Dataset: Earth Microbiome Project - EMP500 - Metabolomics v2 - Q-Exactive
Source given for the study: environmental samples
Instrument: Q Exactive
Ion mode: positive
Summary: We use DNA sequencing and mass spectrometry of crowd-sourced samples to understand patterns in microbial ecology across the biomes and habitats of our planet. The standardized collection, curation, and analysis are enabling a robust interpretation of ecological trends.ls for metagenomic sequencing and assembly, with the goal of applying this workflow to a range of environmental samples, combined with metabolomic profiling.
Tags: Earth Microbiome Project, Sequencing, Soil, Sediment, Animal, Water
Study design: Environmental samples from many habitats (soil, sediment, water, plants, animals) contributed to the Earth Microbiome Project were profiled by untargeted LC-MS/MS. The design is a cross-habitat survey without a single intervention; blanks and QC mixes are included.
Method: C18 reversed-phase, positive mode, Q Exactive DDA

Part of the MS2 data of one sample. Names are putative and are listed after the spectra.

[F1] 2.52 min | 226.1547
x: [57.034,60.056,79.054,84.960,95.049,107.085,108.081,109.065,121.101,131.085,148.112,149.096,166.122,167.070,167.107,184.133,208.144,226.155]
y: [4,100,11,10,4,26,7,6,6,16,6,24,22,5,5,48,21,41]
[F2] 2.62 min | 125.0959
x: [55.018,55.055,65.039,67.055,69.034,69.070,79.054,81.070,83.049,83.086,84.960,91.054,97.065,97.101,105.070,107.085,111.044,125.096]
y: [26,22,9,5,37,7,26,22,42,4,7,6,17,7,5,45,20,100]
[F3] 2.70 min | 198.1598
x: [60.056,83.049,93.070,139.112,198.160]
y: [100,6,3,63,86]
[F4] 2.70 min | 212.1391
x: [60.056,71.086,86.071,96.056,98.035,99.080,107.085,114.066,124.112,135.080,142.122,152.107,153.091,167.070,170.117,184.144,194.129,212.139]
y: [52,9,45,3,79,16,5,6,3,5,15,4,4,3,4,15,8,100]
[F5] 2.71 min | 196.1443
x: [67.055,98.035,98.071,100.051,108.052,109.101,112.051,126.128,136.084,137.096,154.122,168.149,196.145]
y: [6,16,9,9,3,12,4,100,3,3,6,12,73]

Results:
F1 (226.1547): The ion is C11H20N3O2+.
Annotated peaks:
  226.155 = precursor
  208.144 = C11H18N3O+ (H2O lost)
  184.133 = C10H18NO2+ (CH2N2 lost)
  167.107 = C10H15O2+ (CH5N3 lost)
  166.122 = C10H16NO+ (CH4N2O lost)
  149.096 = C10H13O+ (CH7N3O lost)
  148.112 = C10H14N+ (CH6N2O2 lost)
  131.085 = C10H11+ (CH9N3O2 lost)
  121.101 = C9H13+
  109.065 = C7H9O+
  108.081 = C7H10N+
  107.085 = C8H11+
  95.049 = C6H7O+
  79.054 = C6H7+
  57.034 = C3H5O+
F2 (125.0959): The ion is C8H13O+. May be an in-source fragment.
Annotated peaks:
  107.085 = C8H11+ (H2O lost)
  97.101 = C7H13+ (CO lost)
  97.065 = C6H9O+ (C2H4 lost)
  91.054 = C7H7+ (CH6O lost)
  83.086 = C6H11+ (C2H2O lost)
  83.049 = C5H7O+ (C3H6 lost)
  81.070 = C6H9+ (C2H4O lost)
  79.054 = C6H7+ (C2H6O lost)
  69.070 = C5H9+ (C3H4O lost)
  69.034 = C4H5O+ (C4H8 lost)
  67.055 = C5H7+ (C3H6O lost)
  65.039 = C5H5+ (C3H8O lost)
  55.055 = C4H7+ (C4H6O lost)
  55.018 = C3H3O+ (C5H10 lost)
F3 (198.1598): Likely formula C10H19N3O ([M+H]+, ion C10H20N3O+).
Annotated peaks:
  198.160 = precursor
  139.112 = C9H15O+ (CH5N3 lost)
  83.049 = C5H7O+
F4 (212.1391): The ion is C10H18N3O2+. Likely class: Carboxylic acids and derivatives.
Annotated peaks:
  212.139 = precursor
  194.129 = C10H16N3O+ (H2O lost)
  184.144 = C9H18N3O+ (CO lost)
  170.117 = C9H16NO2+ (CH2N2 lost)
  153.091 = C9H13O2+ (CH5N3 lost)
  152.107 = C9H14NO+ (CH4N2O lost)
  142.122 = C8H16NO+ (C2H2N2O lost)
  135.080 = C9H11O+ (CH7N3O lost)
  124.112 = C8H14N+ (C2H4N2O2 lost)
  114.066 = C4H8N3O+ (C6H10O lost)
  107.085 = C8H11+
  99.080 = C6H11O+
  98.035 = C3H4N3O+
  86.071 = C3H8N3+
  71.086 = C5H11+
F5 (196.1443): The ion is C10H18N3O+.
Annotated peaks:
  196.145 = precursor
  168.149 = C9H18N3+ (CO lost)
  154.122 = C9H16NO+ (CH2N2 lost)
  126.128 = C8H16N+ (C2H2N2O lost)
  112.051 = C4H6N3O+ (C6H12 lost)
  109.101 = C8H13+ (C2H5N3O lost)
  100.051 = C3H6N3O+ (C7H12 lost)
  98.071 = C4H8N3+ (C6H10O lost)
  98.035 = C3H4N3O+ (C7H14 lost)
  67.055 = C5H7+
